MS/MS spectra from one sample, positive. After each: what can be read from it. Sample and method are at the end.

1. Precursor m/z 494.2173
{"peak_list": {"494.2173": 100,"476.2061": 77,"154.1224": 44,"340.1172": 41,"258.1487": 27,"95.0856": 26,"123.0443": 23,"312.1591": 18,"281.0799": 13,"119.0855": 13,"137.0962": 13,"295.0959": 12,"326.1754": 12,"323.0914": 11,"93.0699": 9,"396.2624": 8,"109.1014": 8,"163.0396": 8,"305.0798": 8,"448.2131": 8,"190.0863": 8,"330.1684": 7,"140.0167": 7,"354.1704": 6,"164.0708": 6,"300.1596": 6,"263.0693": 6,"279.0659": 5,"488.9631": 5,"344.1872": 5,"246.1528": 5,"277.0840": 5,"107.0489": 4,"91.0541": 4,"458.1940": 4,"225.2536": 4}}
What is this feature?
Ion formula probably C28H32NO7+. Confidence 0.85. Retention time: 4.0 min.
Peak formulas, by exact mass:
  m/z 494.2173 C28H32NO7+ precursor
  m/z 476.2061 C28H30NO6+ loss of H2O
  m/z 448.2131 C27H30NO5+ loss of CH2O2
  m/z 354.1704 C21H24NO4+
  m/z 340.1172 C19H18NO5+
  m/z 326.1754 C20H24NO3+
  m/z 323.0914 C19H15O5+
  m/z 312.1591 C19H22NO3+
  m/z 305.0798 C19H13O4+
  m/z 300.1596 C18H22NO3+
  m/z 295.0959 C18H15O4+
  m/z 281.0799 C17H13O4+
  m/z 279.0659 C17H11O4+
  m/z 263.0693 C17H11O3+
  m/z 258.1487 C16H20NO2+
  m/z 190.0863 C11H12NO2+
  m/z 164.0708 C9H10NO2+
  m/z 163.0396 C9H7O3+
  m/z 154.1224 C9H16NO+
  m/z 137.0962 C9H13O+
  m/z 123.0443 C7H7O2+
  m/z 119.0855 C9H11+
  m/z 109.1014 C8H13+
  m/z 107.0489 C7H7O+
  m/z 95.0856 C7H11+
  m/z 93.0699 C7H9+
  m/z 91.0541 C7H7+

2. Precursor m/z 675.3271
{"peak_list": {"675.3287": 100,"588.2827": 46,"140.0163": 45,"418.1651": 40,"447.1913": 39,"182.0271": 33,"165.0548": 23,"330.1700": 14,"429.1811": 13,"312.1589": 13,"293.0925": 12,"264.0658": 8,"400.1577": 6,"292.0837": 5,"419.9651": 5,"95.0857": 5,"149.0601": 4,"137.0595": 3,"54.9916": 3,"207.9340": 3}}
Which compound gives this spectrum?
Unassigned. Retention time: 4.0 min.

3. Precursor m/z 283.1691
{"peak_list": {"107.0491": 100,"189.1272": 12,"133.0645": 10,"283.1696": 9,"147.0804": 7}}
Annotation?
Ion formula C19H23O2+; adduct and structure open. Confidence 1.00. Retention time: 4.1 min.
Peak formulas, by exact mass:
  m/z 283.1696 C19H23O2+ precursor
  m/z 189.1272 C13H17O+ loss of C6H6O
  m/z 147.0804 C10H11O+
  m/z 133.0645 C9H9O+
  m/z 107.0491 C7H7O+
Chance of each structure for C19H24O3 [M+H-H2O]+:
  Centrolobol, Oc1ccc(CCCCC(O)CCc2ccc(O)cc2)cc1 0.10
  other 0.90

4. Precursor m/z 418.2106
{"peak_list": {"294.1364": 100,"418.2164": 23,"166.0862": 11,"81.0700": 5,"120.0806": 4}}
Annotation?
No confident match or formula. Retention time: 4.1 min.

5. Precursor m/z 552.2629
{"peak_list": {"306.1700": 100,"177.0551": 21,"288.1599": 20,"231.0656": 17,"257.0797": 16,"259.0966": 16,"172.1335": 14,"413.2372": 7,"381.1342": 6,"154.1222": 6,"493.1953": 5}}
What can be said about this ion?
Unassigned. Retention time: 4.1 min.

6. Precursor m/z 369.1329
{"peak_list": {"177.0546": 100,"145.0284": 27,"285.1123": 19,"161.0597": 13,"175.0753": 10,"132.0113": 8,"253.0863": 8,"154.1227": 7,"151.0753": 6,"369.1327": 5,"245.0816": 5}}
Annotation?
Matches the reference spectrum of curcumin. Formula C21H20O6, ion [M+H]+, structure COc1cc(C=CC(=O)CC(=O)C=Cc2ccc(O)c(OC)c2)ccc1O. Could also be COc1cc(C=CC(=O)C=C(O)C=Cc2ccc(O)c(OC)c2)ccc1O. Belongs to Diarylheptanoids. Retention time: 4.1 min.
Peak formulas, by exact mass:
  m/z 369.1327 C21H21O6+ precursor
  m/z 285.1123 C17H17O4+ loss of C4H4O2
  m/z 253.0863 C16H13O3+
  m/z 245.0816 C14H13O4+
  m/z 177.0546 C10H9O3+
  m/z 175.0753 C11H11O2+
  m/z 161.0597 C10H9O2+
  m/z 151.0753 C9H11O2+
  m/z 145.0284 C9H5O2+

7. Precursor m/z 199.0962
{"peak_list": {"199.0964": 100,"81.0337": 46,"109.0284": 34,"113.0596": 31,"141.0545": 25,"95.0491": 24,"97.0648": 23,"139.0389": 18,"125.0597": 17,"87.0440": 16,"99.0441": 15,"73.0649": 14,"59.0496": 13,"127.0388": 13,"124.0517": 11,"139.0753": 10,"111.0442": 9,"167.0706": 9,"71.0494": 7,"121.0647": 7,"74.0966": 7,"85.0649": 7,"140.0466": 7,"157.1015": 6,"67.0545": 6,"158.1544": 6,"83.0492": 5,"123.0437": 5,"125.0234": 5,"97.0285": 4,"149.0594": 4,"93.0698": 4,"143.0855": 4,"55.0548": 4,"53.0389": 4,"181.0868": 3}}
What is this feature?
Ion C10H15O4+, likely [M+H]+ of C10H14O4; structure open. Confidence 0.75. Retention time: 4.1 min.
Peak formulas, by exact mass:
  m/z 199.0964 C10H15O4+ precursor
  m/z 181.0868 C10H13O3+ loss of H2O
  m/z 167.0706 C9H11O3+ loss of CH4O
  m/z 149.0594 C9H9O2+ loss of CH6O2
  m/z 141.0545 C7H9O3+ loss of C3H6O
  m/z 140.0466 C7H8O3+•
  m/z 139.0753 C8H11O2+ loss of C2H4O2
  m/z 139.0389 C7H7O3+ loss of C3H8O
  m/z 127.0388 C6H7O3+ loss of C4H8O
  m/z 125.0597 C7H9O2+ loss of C3H6O2
  m/z 125.0234 C6H5O3+ loss of C4H10O
  m/z 124.0517 C7H8O2+•
  m/z 123.0437 C7H7O2+ loss of C3H8O2
  m/z 121.0647 C8H9O+ loss of C2H6O3
  m/z 113.0596 C6H9O2+ loss of C4H6O2
  m/z 111.0442 C6H7O2+ loss of C4H8O2
  m/z 109.0284 C6H5O2+ loss of C4H10O2
  m/z 99.0441 C5H7O2+
  m/z 97.0648 C6H9O+
  m/z 97.0285 C5H5O2+
  m/z 95.0491 C6H7O+
  m/z 93.0698 C7H9+
  m/z 87.0440 C4H7O2+
  m/z 85.0649 C5H9O+
  m/z 83.0492 C5H7O+
  m/z 81.0337 C5H5O+
  m/z 73.0649 C4H9O+
  m/z 71.0494 C4H7O+
  m/z 67.0545 C5H7+
  m/z 59.0496 C3H7O+
  m/z 55.0548 C4H7+
  m/z 53.0389 C4H5+
Chance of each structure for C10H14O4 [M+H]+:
  2-[5-(methoxymethyl)furan-2-yl]-1,3-dioxane, COCc1ccc(C2OCCCO2)o1 0.21
  other 0.79

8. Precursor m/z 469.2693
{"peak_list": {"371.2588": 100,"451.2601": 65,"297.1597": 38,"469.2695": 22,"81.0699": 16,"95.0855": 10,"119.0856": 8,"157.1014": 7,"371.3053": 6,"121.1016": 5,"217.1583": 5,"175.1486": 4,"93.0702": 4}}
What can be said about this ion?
Ion formula C27H37N2O5+; adduct and structure open. Confidence 0.94. Retention time: 4.1 min.
Peak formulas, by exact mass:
  m/z 469.2695 C27H37N2O5+ precursor
  m/z 451.2601 C27H35N2O4+ loss of H2O
  m/z 371.2588 C24H35O3+ loss of C3H2N2O2
  m/z 297.1597 C18H21N2O2+
  m/z 217.1583 C15H21O+
  m/z 175.1486 C13H19+
  m/z 157.1014 C12H13+
  m/z 121.1016 C9H13+
  m/z 119.0856 C9H11+
  m/z 95.0855 C7H11+
  m/z 93.0702 C7H9+
  m/z 81.0699 C6H9+

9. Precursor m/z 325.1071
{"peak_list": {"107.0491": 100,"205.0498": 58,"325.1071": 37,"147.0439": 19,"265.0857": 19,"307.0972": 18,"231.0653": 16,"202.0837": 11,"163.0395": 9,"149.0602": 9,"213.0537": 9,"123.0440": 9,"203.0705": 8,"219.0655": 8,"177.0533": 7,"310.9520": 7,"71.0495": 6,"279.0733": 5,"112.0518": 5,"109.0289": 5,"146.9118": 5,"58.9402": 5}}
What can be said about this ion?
Ion formula C19H17O5+; adduct and structure open. Confidence 1.00. Retention time: 4.1 min.
Peak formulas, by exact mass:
  m/z 325.1071 C19H17O5+ precursor
  m/z 307.0972 C19H15O4+ loss of H2O
  m/z 265.0857 C17H13O3+ loss of C2H4O2
  m/z 231.0653 C13H11O4+ loss of C6H6O
  m/z 219.0655 C12H11O4+
  m/z 213.0537 C13H9O3+
  m/z 205.0498 C11H9O4+
  m/z 203.0705 C12H11O3+
  m/z 163.0395 C9H7O3+
  m/z 149.0602 C9H9O2+
  m/z 147.0439 C9H7O2+
  m/z 123.0440 C7H7O2+
  m/z 109.0289 C6H5O2+
  m/z 107.0491 C7H7O+
  m/z 71.0495 C4H7O+

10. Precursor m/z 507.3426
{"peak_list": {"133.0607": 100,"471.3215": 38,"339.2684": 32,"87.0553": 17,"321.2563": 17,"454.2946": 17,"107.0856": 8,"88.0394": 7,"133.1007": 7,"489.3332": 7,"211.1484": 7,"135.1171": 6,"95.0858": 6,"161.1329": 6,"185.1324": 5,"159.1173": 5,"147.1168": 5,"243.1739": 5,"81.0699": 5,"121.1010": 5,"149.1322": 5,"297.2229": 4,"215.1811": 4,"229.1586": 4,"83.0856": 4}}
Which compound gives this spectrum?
[M+H]+ of C28H46N2O6: Asn-UDCA, CC(CCC(=O)NC(CC(N)=O)C(=O)O)C1CCC2C3C(O)CC4CC(O)CCC4(C)C3CCC12C, or an isomer much like it. Class: Steroids and steroid derivatives. Confidence 0.92. Retention time: 4.1 min.
Peak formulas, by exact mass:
  m/z 489.3332 C28H45N2O5+ loss of H2O
  m/z 471.3215 C28H43N2O4+ loss of 2 H2O
  m/z 454.2946 C28H40NO4+ loss of 2 H2O + NH3
  m/z 339.2684 C24H35O+
  m/z 243.1739 C17H23O+
  m/z 229.1586 C16H21O+
  m/z 211.1484 C16H19+
  m/z 185.1324 C14H17+
  m/z 161.1329 C12H17+
  m/z 159.1173 C12H15+
  m/z 149.1322 C11H17+
  m/z 147.1168 C11H15+
  m/z 135.1171 C10H15+
  m/z 133.1007 C10H13+
  m/z 133.0607 C4H9N2O3+
  m/z 121.1010 C9H13+
  m/z 107.0856 C8H11+
  m/z 95.0858 C7H11+
  m/z 88.0394 C3H6NO2+
  m/z 87.0553 C3H7N2O+
  m/z 83.0856 C6H11+
  m/z 81.0699 C6H9+

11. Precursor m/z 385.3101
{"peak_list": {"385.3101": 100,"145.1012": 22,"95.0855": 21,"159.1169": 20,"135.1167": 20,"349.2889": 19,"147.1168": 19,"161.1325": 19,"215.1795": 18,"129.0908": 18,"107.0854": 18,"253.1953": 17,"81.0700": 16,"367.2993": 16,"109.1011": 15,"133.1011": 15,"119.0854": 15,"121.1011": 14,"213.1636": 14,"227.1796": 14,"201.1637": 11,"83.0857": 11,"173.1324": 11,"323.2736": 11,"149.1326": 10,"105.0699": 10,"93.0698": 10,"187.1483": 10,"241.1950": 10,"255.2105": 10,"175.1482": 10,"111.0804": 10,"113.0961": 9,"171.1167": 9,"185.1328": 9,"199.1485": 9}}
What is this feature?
Level 3: related to the [M+H-H2O]+ ion of 24-oxocholesterol (LMST01010133), CC(C)C(=O)CCC(C)C1CCC2C3CC=C4CC(O)CCC4(C)C3CCC12C, with +O -CH2 (+1.9793 Da). That gives C26H41O2+. The link is tentative. Retention time: 4.1 min.
Peak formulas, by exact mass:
  m/z 385.3101 C26H41O2+ precursor
  m/z 367.2993 C26H39O+ loss of H2O
  m/z 255.2105 C19H27+
  m/z 253.1953 C19H25+
  m/z 215.1795 C16H23+
  m/z 213.1636 C16H21+
  m/z 201.1637 C15H21+
  m/z 199.1485 C15H19+
  m/z 187.1483 C14H19+
  m/z 185.1328 C14H17+
  m/z 175.1482 C13H19+
  m/z 173.1324 C13H17+
  m/z 171.1167 C13H15+
  m/z 161.1325 C12H17+
  m/z 159.1169 C12H15+
  m/z 149.1326 C11H17+
  m/z 147.1168 C11H15+
  m/z 145.1012 C11H13+
  m/z 135.1167 C10H15+
  m/z 133.1011 C10H13+
  m/z 129.0908 C7H13O2+
  m/z 121.1011 C9H13+
  m/z 119.0854 C9H11+
  m/z 111.0804 C7H11O+
  m/z 109.1011 C8H13+
  m/z 107.0854 C8H11+
  m/z 105.0699 C8H9+
  m/z 95.0855 C7H11+
  m/z 93.0698 C7H9+
  m/z 83.0857 C6H11+
  m/z 81.0700 C6H9+

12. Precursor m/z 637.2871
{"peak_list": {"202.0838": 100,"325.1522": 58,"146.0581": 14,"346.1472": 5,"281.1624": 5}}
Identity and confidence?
No annotation. Retention time: 4.1 min.

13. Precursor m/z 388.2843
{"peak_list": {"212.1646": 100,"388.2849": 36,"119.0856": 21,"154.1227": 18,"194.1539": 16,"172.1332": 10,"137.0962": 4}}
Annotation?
Ion formula C24H38NO3+; adduct and structure open. Confidence 0.99. Retention time: 4.2 min.
Peak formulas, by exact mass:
  m/z 388.2849 C24H38NO3+ precursor
  m/z 212.1646 C12H22NO2+
  m/z 194.1539 C12H20NO+
  m/z 172.1332 C9H18NO2+
  m/z 154.1227 C9H16NO+
  m/z 137.0962 C9H13O+
  m/z 119.0856 C9H11+

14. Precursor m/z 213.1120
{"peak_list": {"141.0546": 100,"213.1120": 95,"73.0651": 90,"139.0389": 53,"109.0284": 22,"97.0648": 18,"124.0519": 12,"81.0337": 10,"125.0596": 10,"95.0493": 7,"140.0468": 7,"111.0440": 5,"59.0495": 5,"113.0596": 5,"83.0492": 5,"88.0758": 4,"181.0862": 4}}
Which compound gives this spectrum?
Ion formula C11H17O4+; adduct and structure open. Confidence 0.99. Retention time: 4.2 min.
Peak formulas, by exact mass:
  m/z 213.1120 C11H17O4+ precursor
  m/z 181.0862 C10H13O3+ loss of CH4O
  m/z 141.0546 C7H9O3+ loss of C4H8O
  m/z 139.0389 C7H7O3+ loss of C4H10O
  m/z 125.0596 C7H9O2+ loss of C4H8O2
  m/z 124.0519 C7H8O2+•
  m/z 113.0596 C6H9O2+
  m/z 111.0440 C6H7O2+
  m/z 109.0284 C6H5O2+
  m/z 97.0648 C6H9O+
  m/z 95.0493 C6H7O+
  m/z 83.0492 C5H7O+
  m/z 81.0337 C5H5O+
  m/z 73.0651 C4H9O+
  m/z 59.0495 C3H7O+

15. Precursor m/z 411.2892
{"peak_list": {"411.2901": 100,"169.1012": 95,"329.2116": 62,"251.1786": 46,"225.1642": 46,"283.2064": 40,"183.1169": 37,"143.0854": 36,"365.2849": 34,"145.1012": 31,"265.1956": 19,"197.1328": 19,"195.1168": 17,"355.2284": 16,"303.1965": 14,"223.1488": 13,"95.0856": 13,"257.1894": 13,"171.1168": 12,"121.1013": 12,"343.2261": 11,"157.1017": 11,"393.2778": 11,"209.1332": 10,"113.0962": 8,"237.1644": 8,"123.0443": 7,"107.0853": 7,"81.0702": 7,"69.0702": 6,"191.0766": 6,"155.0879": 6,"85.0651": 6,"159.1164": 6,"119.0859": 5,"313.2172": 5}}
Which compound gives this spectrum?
Ion formula C27H39O3+; adduct and structure open. Class: Steroids and steroid derivatives. Confidence 0.99. Retention time: 4.2 min.
Peak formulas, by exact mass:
  m/z 411.2901 C27H39O3+ precursor
  m/z 393.2778 C27H37O2+ loss of H2O
  m/z 365.2849 C26H37O+ loss of CH2O2
  m/z 343.2261 C22H31O3+ loss of C5H8
  m/z 329.2116 C21H29O3+ loss of C6H10
  m/z 313.2172 C21H29O2+ loss of C6H10O
  m/z 303.1965 C19H27O3+
  m/z 283.2064 C20H27O+
  m/z 265.1956 C20H25+
  m/z 257.1894 C18H25O+
  m/z 251.1786 C19H23+
  m/z 237.1644 C18H21+
  m/z 225.1642 C17H21+
  m/z 223.1488 C17H19+
  m/z 209.1332 C16H17+
  m/z 197.1328 C15H17+
  m/z 195.1168 C15H15+
  m/z 183.1169 C14H15+
  m/z 171.1168 C13H15+
  m/z 169.1012 C13H13+
  m/z 159.1164 C12H15+
  m/z 157.1017 C12H13+
  m/z 145.1012 C11H13+
  m/z 143.0854 C11H11+
  m/z 123.0443 C7H7O2+
  m/z 121.1013 C9H13+
  m/z 119.0859 C9H11+
  m/z 113.0962 C7H13O+
  m/z 107.0853 C8H11+
  m/z 95.0856 C7H11+
  m/z 85.0651 C5H9O+
  m/z 81.0702 C6H9+
  m/z 69.0702 C5H9+

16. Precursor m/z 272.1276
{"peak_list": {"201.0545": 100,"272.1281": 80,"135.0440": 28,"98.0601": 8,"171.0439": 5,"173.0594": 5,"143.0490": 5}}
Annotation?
Formula C16H17NO3, ion [M+H]+. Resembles Piperyline (O=C(C=CC=Cc1ccc2c(c1)OCO2)N1CCCC1) but not peak for peak; possibly an isomer. Belongs to Organoheterocyclic compounds > Benzodioxoles. Retention time: 4.2 min.
Peak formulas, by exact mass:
  m/z 272.1281 C16H18NO3+ precursor
  m/z 201.0545 C12H9O3+ loss of C4H9N
  m/z 173.0594 C11H9O2+ loss of C5H9NO
  m/z 171.0439 C11H7O2+
  m/z 143.0490 C10H7O+
  m/z 135.0440 C8H7O2+
  m/z 98.0601 C5H8NO+

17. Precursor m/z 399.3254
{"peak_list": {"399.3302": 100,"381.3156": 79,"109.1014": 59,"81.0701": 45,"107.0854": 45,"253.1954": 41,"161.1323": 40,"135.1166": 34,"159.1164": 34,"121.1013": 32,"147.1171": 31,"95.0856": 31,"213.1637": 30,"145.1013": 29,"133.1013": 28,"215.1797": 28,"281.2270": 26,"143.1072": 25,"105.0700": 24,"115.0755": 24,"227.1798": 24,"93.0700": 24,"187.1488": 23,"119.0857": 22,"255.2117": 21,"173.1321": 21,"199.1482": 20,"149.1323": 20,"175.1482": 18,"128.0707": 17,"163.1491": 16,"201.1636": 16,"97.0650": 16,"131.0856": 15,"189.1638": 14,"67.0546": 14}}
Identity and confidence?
Not annotated. Retention time: 4.2 min.

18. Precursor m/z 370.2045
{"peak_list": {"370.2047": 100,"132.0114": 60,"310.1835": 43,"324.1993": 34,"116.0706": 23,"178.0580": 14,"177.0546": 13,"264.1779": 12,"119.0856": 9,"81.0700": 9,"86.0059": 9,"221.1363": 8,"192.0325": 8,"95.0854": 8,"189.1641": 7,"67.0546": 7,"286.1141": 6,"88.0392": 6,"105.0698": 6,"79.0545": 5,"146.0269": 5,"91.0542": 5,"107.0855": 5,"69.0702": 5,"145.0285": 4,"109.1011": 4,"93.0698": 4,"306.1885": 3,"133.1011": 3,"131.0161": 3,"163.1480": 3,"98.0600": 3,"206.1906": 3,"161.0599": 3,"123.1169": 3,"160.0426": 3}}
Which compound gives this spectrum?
Ion C19H32NO4S+, likely [M+H]+ of C19H31NO4S; structure open. Class: Carboxylic acids and derivatives. Confidence 0.87. Retention time: 4.3 min.
Peak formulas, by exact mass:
  m/z 370.2047 C19H32NO4S+ precursor
  m/z 324.1993 C18H30NO2S+ loss of CH2O2
  m/z 310.1835 C17H28NO2S+ loss of C2H4O2
  m/z 306.1885 C18H28NOS+ loss of CH2O2 + H2O
  m/z 264.1779 C16H26NS+
  m/z 206.1906 C14H24N+
  m/z 192.0325 C6H10NO4S+
  m/z 189.1641 C14H21+
  m/z 177.0546 C10H9O3+
  m/z 163.1480 C12H19+
  m/z 161.0599 C10H9O2+
  m/z 160.0426 C6H10NO2S+
  m/z 146.0269 C5H8NO2S+
  m/z 145.0285 C9H5O2+
  m/z 133.1011 C10H13+
  m/z 132.0114 C4H6NO2S+
  m/z 131.0161 C5H7O2S+
  m/z 123.1169 C9H15+
  m/z 119.0856 C9H11+
  m/z 116.0706 C5H10NO2+
  m/z 109.1011 C8H13+
  m/z 107.0855 C8H11+
  m/z 105.0698 C8H9+
  m/z 98.0600 C5H8NO+
  m/z 95.0854 C7H11+
  m/z 93.0698 C7H9+
  m/z 91.0542 C7H7+
  m/z 88.0392 C3H6NO2+
  m/z 86.0059 C3H4NS+
  m/z 81.0700 C6H9+
  m/z 79.0545 C6H7+
  m/z 69.0702 C5H9+
  m/z 67.0546 C5H7+

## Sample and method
Source: Homo sapiens
MS platform: Q Exactive
Run details: time: day 0 of diet; treatment: Rox diet; clinical group: rheumatoid arthritis; material: feces
Study: Pilot Data - Human Rheumatoid arthritis
MassIVE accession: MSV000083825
